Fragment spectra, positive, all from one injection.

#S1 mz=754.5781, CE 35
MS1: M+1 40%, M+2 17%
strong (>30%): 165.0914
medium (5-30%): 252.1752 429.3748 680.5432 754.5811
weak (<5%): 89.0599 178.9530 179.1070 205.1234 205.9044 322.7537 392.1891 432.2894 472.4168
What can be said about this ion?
No confident match or formula. RT = 8.5 min

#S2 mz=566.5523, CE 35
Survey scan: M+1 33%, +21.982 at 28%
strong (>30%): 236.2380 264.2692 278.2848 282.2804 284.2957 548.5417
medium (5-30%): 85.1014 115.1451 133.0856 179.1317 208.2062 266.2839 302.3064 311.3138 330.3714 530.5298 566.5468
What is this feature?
Cer 36:1;O2, C36H71NO3, [M+H]+; ceramide by its class-specific fragments. RT = 8.5 min.
Peak formulas, by exact mass: 566.5468 = C36H72NO3+ precursor | 548.5417 = C36H70NO2+ loss of H2O | 530.5298 = C36H68NO+ loss of 2 H2O | 302.3064 = C18H40NO2+ | 284.2957 = C18H38NO+ | 282.2804 = C18H36NO+ | 278.2848 = C19H36N+ | 266.2839 = C18H36N+ | 264.2692 = C18H34N+ | 236.2380 = C16H30N+ | 208.2062 = C14H26N+ | 85.1014 = C6H13+

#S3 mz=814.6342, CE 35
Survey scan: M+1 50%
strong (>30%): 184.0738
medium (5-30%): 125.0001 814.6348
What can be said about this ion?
Likely formula C46H88NO8P ([M+H]+, ion C46H89NO8P+). Class: Glycerophospholipids. Confidence 1.00. RT = 8.5 min.
Peak formulas, by exact mass: 814.6348 = C46H89NO8P+ precursor | 184.0738 = C5H15NO4P+ | 125.0001 = C2H6O4P+

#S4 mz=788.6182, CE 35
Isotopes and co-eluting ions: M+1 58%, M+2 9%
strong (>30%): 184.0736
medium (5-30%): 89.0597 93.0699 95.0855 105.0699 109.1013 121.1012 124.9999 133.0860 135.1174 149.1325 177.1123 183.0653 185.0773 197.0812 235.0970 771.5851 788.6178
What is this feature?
[M+H]+ of PC 36:1, C44H86NO8P (rule-based lipid annotation). RT = 8.5 min.
Peak formulas, by exact mass: 788.6178 = C44H87NO8P+ precursor | 235.0970 = C13H15O4+ | 197.0812 = C10H13O4+ | 184.0736 = C5H15NO4P+ | 183.0653 = C9H11O4+ | 149.1325 = C11H17+ | 135.1174 = C10H15+ | 124.9999 = C2H6O4P+ | 121.1012 = C9H13+ | 109.1013 = C8H13+ | 105.0699 = C8H9+ | 95.0855 = C7H11+ | 93.0699 = C7H9+

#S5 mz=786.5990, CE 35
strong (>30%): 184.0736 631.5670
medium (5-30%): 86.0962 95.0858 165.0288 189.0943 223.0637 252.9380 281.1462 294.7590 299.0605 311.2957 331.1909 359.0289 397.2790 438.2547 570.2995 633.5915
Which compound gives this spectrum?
[M+H]+ of PC 36:2, C44H84NO8P (rule-based lipid annotation). Only the total of carbons and double bonds is known. RT = 8.5 min.
Peak formulas, by exact mass: 631.5670 = C41H75O4+ | 331.1909 = C20H27O4+ | 311.2957 = C20H39O2+ | 184.0736 = C5H15NO4P+ | 95.0858 = C7H11+ | 86.0962 = C5H12N+

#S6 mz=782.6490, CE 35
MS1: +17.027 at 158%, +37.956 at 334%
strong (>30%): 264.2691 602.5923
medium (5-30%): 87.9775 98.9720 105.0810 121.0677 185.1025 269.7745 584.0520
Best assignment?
Level 3: HexCer 18:1;O2/22:1 | C46H87NO8 | [M+H]+. RT = 8.6 min.
Peak formulas, by exact mass: 264.2691 = C18H34N+

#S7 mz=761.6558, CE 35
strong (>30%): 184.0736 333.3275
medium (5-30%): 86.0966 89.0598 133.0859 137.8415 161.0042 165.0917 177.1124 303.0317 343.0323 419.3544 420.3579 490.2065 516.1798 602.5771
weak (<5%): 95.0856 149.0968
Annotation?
Level 3: SM 38:0;O2 | C43H89N2O6P | [M+H]+. Only the total of carbons and double bonds is known. RT = 8.6 min.
Peak formulas, by exact mass: 184.0736 = C5H15NO4P+ | 165.0917 = C10H13O2+ | 149.0968 = C10H13O+ | 86.0966 = C5H12N+

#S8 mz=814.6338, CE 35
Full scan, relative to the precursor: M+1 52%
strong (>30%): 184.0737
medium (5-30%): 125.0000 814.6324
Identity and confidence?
Likely formula C46H88NO8P ([M+H]+, ion C46H89NO8P+). Class: Glycerophospholipids. Confidence 1.00. RT = 8.6 min.
Peak formulas, by exact mass: 814.6324 = C46H89NO8P+ precursor | 184.0737 = C5H15NO4P+ | 125.0000 = C2H6O4P+

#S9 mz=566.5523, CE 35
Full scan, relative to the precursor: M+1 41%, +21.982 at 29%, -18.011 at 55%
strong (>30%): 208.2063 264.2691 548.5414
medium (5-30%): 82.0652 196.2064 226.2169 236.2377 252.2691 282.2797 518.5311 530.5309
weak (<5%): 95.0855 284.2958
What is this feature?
[M+H]+ of Cer 36:1;O2, C36H71NO3 (rule-based lipid annotation). Only the total of carbons and double bonds is known. RT = 8.6 min.
Peak formulas, by exact mass: 548.5414 = C36H70NO2+ loss of H2O | 530.5309 = C36H68NO+ loss of 2 H2O | 518.5311 = C35H68NO+ loss of CH4O2 | 282.2797 = C18H36NO+ | 264.2691 = C18H34N+ | 252.2691 = C17H34N+ | 236.2377 = C16H30N+ | 226.2169 = C14H28NO+ | 208.2063 = C14H26N+ | 196.2064 = C13H26N+ | 82.0652 = C5H8N+

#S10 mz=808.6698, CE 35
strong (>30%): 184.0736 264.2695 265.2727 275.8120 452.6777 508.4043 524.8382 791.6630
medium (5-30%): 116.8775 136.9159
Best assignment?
hexosylceramide; HexCer 18:1;O2/24:2; C48H89NO8; [M+H]+. Double-bond positions are not determined. RT = 8.7 min.
Peak formulas, by exact mass: 791.6630 = C48H89NO7+• | 264.2695 = C18H34N+

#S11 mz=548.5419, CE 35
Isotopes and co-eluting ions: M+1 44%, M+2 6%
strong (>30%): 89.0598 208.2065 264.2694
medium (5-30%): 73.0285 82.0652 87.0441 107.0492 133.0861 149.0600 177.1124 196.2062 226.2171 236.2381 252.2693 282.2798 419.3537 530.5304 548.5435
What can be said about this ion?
Composition C36H70NO2+; not identified further. Class: Sphingolipids. Confidence 0.92. RT = 8.7 min.
Peak formulas, by exact mass: 548.5435 = C36H70NO2+ precursor | 530.5304 = C36H68NO+ loss of H2O | 282.2798 = C18H36NO+ | 264.2694 = C18H34N+ | 252.2693 = C17H34N+ | 236.2381 = C16H30N+ | 226.2171 = C14H28NO+ | 208.2065 = C14H26N+ | 196.2062 = C13H26N+ | 107.0492 = C7H7O+ | 87.0441 = C4H7O2+ | 82.0652 = C5H8N+ | 73.0285 = C3H5O2+

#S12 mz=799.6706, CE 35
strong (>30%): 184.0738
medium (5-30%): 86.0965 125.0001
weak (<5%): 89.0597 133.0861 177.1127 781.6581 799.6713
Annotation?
[M+H]+ of SM 41:2;O2, C46H91N2O6P. Confidence 0.96. RT = 8.7 min.
Peak formulas, by exact mass: 799.6713 = C46H92N2O6P+ precursor | 184.0738 = C5H15NO4P+ | 125.0001 = C2H6O4P+ | 86.0965 = C5H12N+

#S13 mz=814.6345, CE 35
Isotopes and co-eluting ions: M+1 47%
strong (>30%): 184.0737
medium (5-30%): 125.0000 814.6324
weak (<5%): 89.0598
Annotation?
PC 38:2, C46H88NO8P, [M+H]+; phosphatidylcholine by its class-specific fragments. Sum composition; the individual chains are not resolved. RT = 8.7 min.
Peak formulas, by exact mass: 814.6324 = C46H89NO8P+ precursor | 184.0737 = C5H15NO4P+ | 125.0000 = C2H6O4P+

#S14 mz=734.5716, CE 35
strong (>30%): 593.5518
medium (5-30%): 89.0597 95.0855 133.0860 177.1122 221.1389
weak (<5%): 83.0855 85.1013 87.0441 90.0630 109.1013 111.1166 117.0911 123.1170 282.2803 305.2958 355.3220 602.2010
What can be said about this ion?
Composition C40H81NO8P+; not identified further. Class: Glycerophospholipids. Confidence 0.99. RT = 8.7 min.
Peak formulas, by exact mass: 593.5518 = C38H73O4+ | 95.0855 = C7H11+

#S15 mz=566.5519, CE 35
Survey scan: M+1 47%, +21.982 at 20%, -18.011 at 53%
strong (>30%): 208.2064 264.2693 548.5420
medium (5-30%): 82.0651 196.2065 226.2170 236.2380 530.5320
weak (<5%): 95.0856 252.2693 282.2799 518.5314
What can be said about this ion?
Fragments are those of a ceramide. Mass fits Cer 36:1;O2, C36H71NO3, as [M+H]+. RT = 8.7 min.
Peak formulas, by exact mass: 548.5420 = C36H70NO2+ loss of H2O | 530.5320 = C36H68NO+ loss of 2 H2O | 282.2799 = C18H36NO+ | 264.2693 = C18H34N+ | 236.2380 = C16H30N+ | 226.2170 = C14H28NO+ | 208.2064 = C14H26N+ | 196.2065 = C13H26N+ | 82.0651 = C5H8N+

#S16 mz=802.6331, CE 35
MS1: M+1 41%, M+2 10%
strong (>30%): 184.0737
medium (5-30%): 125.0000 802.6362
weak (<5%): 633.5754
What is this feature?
Likely formula C45H88NO8P ([M+H]+, ion C45H89NO8P+). Class: Glycerophospholipids. Confidence 0.97. RT = 8.7 min.
Peak formulas, by exact mass: 802.6362 = C45H89NO8P+ precursor | 184.0737 = C5H15NO4P+ | 125.0000 = C2H6O4P+

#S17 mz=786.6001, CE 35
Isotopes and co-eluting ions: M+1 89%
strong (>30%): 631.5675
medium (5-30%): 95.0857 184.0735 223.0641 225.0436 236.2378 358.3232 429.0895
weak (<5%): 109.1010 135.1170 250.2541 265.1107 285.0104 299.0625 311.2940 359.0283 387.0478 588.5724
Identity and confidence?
Composition C44H85NO8P+; not identified further. Class: Glycerophospholipids. Confidence 0.99. RT = 8.7 min.
Peak formulas, by exact mass: 631.5675 = C41H75O4+ | 588.5724 = C39H74NO2+ | 236.2378 = C16H30N+ | 184.0735 = C5H15NO4P+ | 95.0857 = C7H11+

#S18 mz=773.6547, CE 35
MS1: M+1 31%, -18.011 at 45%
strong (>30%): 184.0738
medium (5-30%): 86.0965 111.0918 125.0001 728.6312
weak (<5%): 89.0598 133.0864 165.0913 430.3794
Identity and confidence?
sphingomyelin; SM 39:1;O2; C44H89N2O6P; [M+H]+. Sum composition; the individual chains are not resolved. RT = 8.7 min.
Peak formulas, by exact mass: 728.6312 = C43H87NO5P+ loss of CH3NO | 184.0738 = C5H15NO4P+ | 125.0001 = C2H6O4P+ | 111.0918 = C6H11N2+ | 86.0965 = C5H12N+

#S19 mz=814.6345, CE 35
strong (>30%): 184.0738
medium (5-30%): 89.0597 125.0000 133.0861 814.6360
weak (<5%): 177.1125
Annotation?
[M+H]+ of PC 38:2, C46H88NO8P. Confidence 0.98. RT = 8.7 min.
Peak formulas, by exact mass: 814.6360 = C46H89NO8P+ precursor | 184.0738 = C5H15NO4P+ | 125.0000 = C2H6O4P+

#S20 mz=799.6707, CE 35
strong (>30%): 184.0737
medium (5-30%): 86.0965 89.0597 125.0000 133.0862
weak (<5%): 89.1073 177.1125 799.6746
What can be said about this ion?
[M+H]+ of SM 41:2;O2, C46H91N2O6P. Confidence 0.96. RT = 8.7 min.
Peak formulas, by exact mass: 799.6746 = C46H92N2O6P+ precursor | 184.0737 = C5H15NO4P+ | 125.0000 = C2H6O4P+ | 86.0965 = C5H12N+

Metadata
Organism: Homo sapiens
Mass spectrometer: Obitrap ID-X Tribrid
Run details: method: reversed-phase C18, positive ESI, lipidomics; decomposition stage: Skeletonised; material: tibial bone; clinical group: deceased body donor; time: 219 days post-mortem
Data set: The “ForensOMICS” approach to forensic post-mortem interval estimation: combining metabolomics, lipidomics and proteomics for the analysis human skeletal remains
